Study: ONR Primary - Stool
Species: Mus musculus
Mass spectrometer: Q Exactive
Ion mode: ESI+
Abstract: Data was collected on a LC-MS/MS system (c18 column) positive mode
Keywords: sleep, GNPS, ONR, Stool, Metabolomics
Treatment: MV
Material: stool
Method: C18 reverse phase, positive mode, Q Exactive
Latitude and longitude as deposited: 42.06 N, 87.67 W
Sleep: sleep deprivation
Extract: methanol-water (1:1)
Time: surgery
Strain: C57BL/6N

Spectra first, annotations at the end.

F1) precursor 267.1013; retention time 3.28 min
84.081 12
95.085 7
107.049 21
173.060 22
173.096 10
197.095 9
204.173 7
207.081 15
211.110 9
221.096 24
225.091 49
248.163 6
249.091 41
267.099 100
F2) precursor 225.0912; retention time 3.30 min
81.070 14
91.054 10 C7H7+
95.049 40 C6H7O+
97.065 13
107.049 13 C7H7O+
110.071 9
131.049 15 C9H7O+
147.117 9
149.096 9
179.085 18 C14H11+
207.081 46 C15H11O+
207.137 21
210.068 11 C14H10O2+•
225.091 100 C15H13O2+ (precursor)
F3) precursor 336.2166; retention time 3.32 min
55.055 6 C4H7+
69.070 3 C5H9+
83.049 5 C5H7O+
84.081 6 C5H10N+
95.086 4 C7H11+
101.060 9 C5H9O2+
109.101 3 C8H13+
124.076 3 C7H10NO+
164.071 17 C9H10NO2+
182.081 13 C9H12NO3+
206.190 3 C14H24N+
218.154 28 C14H20NO+
236.164 15 C14H22NO2+
336.217 100 C19H30NO4+ (precursor)
F4) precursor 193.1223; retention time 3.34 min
67.055 14 C5H7+
81.070 15 C6H9+
91.054 26 C7H7+
97.065 17 C6H9O+
105.070 19 C8H9+
119.085 25 C9H11+
129.070 14 C10H9+
131.085 12 C10H11+
133.101 35 C10H13+
147.117 85 C11H15+
149.096 23 C10H13O+
157.101 64 C12H13+
175.112 100 C12H15O+
193.122 89 C12H17O2+ (precursor)
F5) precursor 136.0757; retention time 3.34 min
67.055 24 C5H7+
79.054 28 C6H7+
81.034 8 C5H5O+
81.070 64 C6H9+
91.054 43 C7H7+
93.070 31 C7H9+
95.049 9 C6H7O+
95.085 59
107.085 23
109.065 13 C7H9O+
109.101 10
119.086 7
122.036 8
136.076 100 C8H10NO+ (precursor)
F6) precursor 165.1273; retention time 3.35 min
67.055 12 C5H7+
79.054 12 C6H7+
81.070 29 C6H9+
91.054 16 C7H7+
93.070 19 C7H9+
95.085 11 C7H11+
97.065 12 C6H9O+
105.070 27 C8H9+
107.085 17 C8H11+
109.065 11 C7H9O+
119.085 26 C9H11+
121.101 33 C9H13+
147.117 69 C11H15+
165.127 100 C11H17O+ (precursor)
F7) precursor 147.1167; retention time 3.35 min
55.055 3
67.055 10 C5H7+
69.070 5 C5H9+
79.054 9 C6H7+
81.070 9 C6H9+
91.054 45 C7H7+
93.070 5 C7H9+
105.070 77 C8H9+
106.073 3
117.070 2
119.085 76 C9H11+
120.089 3
145.101 3
147.117 100 C11H15+ (precursor)
F8) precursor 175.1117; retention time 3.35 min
55.018 3 C3H3O+
67.055 5 C5H7+
79.054 4 C6H7+
81.070 4 C6H9+
91.054 12 C7H7+
97.065 3 C6H9O+
105.070 9 C8H9+
119.086 13 C9H11+
129.070 11 C10H9+
131.086 7 C10H11+
133.101 8 C10H13+
147.117 12 C11H15+
157.101 36 C12H13+
175.112 100 C12H15O+ (precursor)
F9) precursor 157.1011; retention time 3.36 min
56.965 3
79.054 2 C6H7+
91.054 5 C7H7+
110.071 6
115.054 4 C9H7+
115.964 2
128.062 3
129.070 44 C10H9+
130.073 2
134.049 1
141.070 1
142.078 16 C11H10+•
143.054 1
157.101 100 C12H13+ (precursor)
F10) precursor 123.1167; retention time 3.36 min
55.055 4
57.070 3
67.055 28 C5H7+
79.018 2
79.054 14 C6H7+
81.070 100 C6H9+
82.073 3
95.049 3
95.086 12 C7H11+
100.024 2
123.117 21 C9H15+ (precursor)
F11) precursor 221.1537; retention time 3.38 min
67.055 40 C5H7+
81.070 31 C6H9+
93.070 31 C7H9+
95.086 34 C7H11+
105.070 37 C8H9+
119.085 65 C9H11+
123.080 44 C8H11O+
133.101 28 C10H13+
161.133 74 C12H17+
175.148 48 C13H19+
185.132 28 C14H17+
193.158 30 C13H21O+
203.143 34 C14H19O+
221.153 100 C14H21O2+ (precursor)
F12) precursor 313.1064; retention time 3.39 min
207.080 5 C15H11O+
211.075 6 C14H11O2+
221.096 9 C16H13O+
225.091 35 C15H13O2+
239.106 5 C16H15O2+
249.091 20 C17H13O2+
253.086 78 C16H13O3+
254.089 5
267.101 42 C17H15O3+
271.096 7 C16H15O4+
277.085 9 C18H13O3+
295.096 100 C18H15O4+
296.099 7
313.106 72 C18H17O5+ (precursor)
F13) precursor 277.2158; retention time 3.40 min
67.055 35 C5H7+
79.055 33 C6H7+
81.070 71 C6H9+
93.070 77 C7H9+
95.085 56 C7H11+
107.086 63 C8H11+
119.085 24 C9H11+
121.101 89 C9H13+
133.101 31 C10H13+
135.117 93 C10H15+
147.117 33 C11H15+
149.132 28 C11H17+
249.091 24
277.216 100 C18H29O2+ (precursor)
F14) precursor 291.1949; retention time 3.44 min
67.054 16 C5H7+
79.054 15 C6H7+
81.070 18 C6H9+
93.070 17 C7H9+
95.049 15 C6H7O+
105.070 15 C8H9+
107.085 15 C8H11+
119.085 17 C9H11+
131.085 16 C10H11+
135.080 15 C9H11O+
145.101 18 C11H13+
149.096 20 C10H13O+
273.184 35 C18H25O2+
291.194 100 C18H27O3+ (precursor)
F15) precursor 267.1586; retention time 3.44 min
59.050 23 C3H7O+
93.070 20 C7H9+
107.049 17 C7H7O+
107.085 35 C8H11+
121.101 46 C9H13+
145.101 24 C11H13+
147.080 28 C10H11O+
161.132 24 C12H17+
185.132 44 C14H17+
203.143 100 C14H19O+
221.153 17 C14H21O2+
231.138 35 C15H19O2+
249.148 99 C15H21O3+
267.158 99 C15H23O4+ (precursor)
F16) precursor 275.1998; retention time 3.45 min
81.070 21 C6H9+
91.054 16 C7H7+
93.070 13 C7H9+
95.060 11
95.086 11 C7H11+
105.070 26 C8H9+
119.086 20 C9H11+
133.101 26 C10H13+
145.101 14 C11H13+
147.117 22 C11H15+
159.117 10 C12H15+
232.181 23
257.190 11 C18H25O+
275.200 100 C18H27O2+ (precursor)
F17) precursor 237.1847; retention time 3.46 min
67.054 13 C5H7+
81.070 37 C6H9+
83.086 11 C6H11+
93.070 10 C7H9+
95.085 100 C7H11+
107.085 19 C8H11+
109.101 73 C8H13+
121.101 42 C9H13+
123.117 28 C9H15+
135.117 11 C10H15+
137.132 16 C10H17+
177.164 20 C13H21+
219.174 12 C15H23O+
237.184 48 C15H25O2+ (precursor)
F18) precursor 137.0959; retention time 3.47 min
67.055 56 C5H7+
69.034 10 C4H5O+
69.070 10 C5H9+
79.054 14 C6H7+
81.034 11 C5H5O+
81.070 31 C6H9+
91.054 31 C7H7+
93.070 17 C7H9+
95.049 16 C6H7O+
95.086 37 C7H11+
109.065 13 C7H9O+
109.101 34 C8H13+
119.085 11 C9H11+
137.096 100 C9H13O+ (precursor)
F19) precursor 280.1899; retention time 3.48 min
67.055 11 C5H7+
81.070 14 C6H9+
86.096 15 C5H12N+
95.086 12 C7H11+
107.085 5 C8H11+
109.101 5 C8H13+
120.081 5 C8H10N+
121.101 8 C9H13+
137.045 26
210.112 5 C11H16NO3+
234.186 5 C15H24NO+
261.148 5
262.179 38 C16H24NO2+
280.189 100 C16H26NO3+ (precursor)
F20) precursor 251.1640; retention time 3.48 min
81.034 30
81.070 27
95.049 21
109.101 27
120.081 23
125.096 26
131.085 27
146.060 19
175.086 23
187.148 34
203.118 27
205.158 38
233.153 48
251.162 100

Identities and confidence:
F1 (267.1013): No annotation.
F2 (225.0912): Composition C15H13O2+; not identified further. Co-elutes with F1, which gives this ion as a fragment: possibly formed in the source.
F3 (336.2166): Composition C19H30NO4+; not identified further.
F4 (193.1223): Composition C12H17O2+; not identified further.
F5 (136.0757): Composition C8H10NO+; not identified further.
F6 (165.1273): Composition C11H17O+; not identified further. Likely class: Organooxygen compounds. Possibly formed in the source.
F7 (147.1167): Composition C11H15+; not identified further.
F8 (175.1117): Composition C12H15O+; not identified further. Possibly formed in the source.
F9 (157.1011): Composition C12H13+; not identified further. Possibly an in-source product of F4.
F10 (123.1167): Composition C9H15+; not identified further. Possibly formed in the source.
F11 (221.1537): Composition C14H21O2+; not identified further.
F12 (313.1064): Likely formula C18H16O5 ([M+H]+, ion C18H17O5+).
F13 (277.2158): Composition C18H29O2+; not identified further.
F14 (291.1949): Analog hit: FA 18:2;O3 | [M+H-2H2O]+ | delta -2.0157 | -H2. That gives C18H27O3+. Treat the relationship as a lead only.
F15 (267.1586): Composition C15H23O4+; not identified further.
F16 (275.1998): Precursor ion composition C18H27O2+; no structure assigned.
F17 (237.1847): Likely formula C15H24O2 ([M+H]+, ion C15H25O2+).
F18 (137.0959): Composition C9H13O+; not identified further.
F19 (280.1899): Composition C16H26NO3+; not identified further.
F20 (251.1640): Not annotated.
